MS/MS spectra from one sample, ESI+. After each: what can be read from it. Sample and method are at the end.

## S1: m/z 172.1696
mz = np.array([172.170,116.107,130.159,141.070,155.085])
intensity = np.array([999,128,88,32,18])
assignment = ["precursor","C6H14NO+","C8H20N+","",""]
-> Ion C10H22NO+, likely [M+H]+ of C10H21NO; structure open. Likely class: Carboxylic acids and derivatives. Retention time: 9.2 min.
Structure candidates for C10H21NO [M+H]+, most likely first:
- N,N-Dibutylacetamide, CCCCN(CCCC)C(C)=O, p=0.35
- CCC(C)CCCCNC(C)=O (in silico), p=0.03
- none of these, p=0.62

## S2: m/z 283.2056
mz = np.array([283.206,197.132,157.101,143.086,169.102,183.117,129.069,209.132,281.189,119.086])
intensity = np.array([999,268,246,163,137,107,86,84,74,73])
assignment = ["precursor","","","","","","C10H9+","C16H17+","","C9H11+"]
-> Ion formula C20H27O+; adduct and structure open. Retention time: 9.2 min.

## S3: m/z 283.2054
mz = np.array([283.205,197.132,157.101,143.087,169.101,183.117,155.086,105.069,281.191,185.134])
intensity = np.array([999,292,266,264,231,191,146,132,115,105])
assignment = ["precursor","","","","","","","C8H9+","",""]
-> Ion formula C20H27O+; adduct and structure open. Retention time: 9.2 min.

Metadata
Mass spectrometer: impact II
Preparation in this study: Organic extracts (MeOH; BuOH and EtOAc fractions of Dichothrix) analyzed by LC-MS/MS on a Bruker impact II.
Sample: material: dictyol B acetate; run type: standard
Data set: Sea Urchin Feeding studies
Accession: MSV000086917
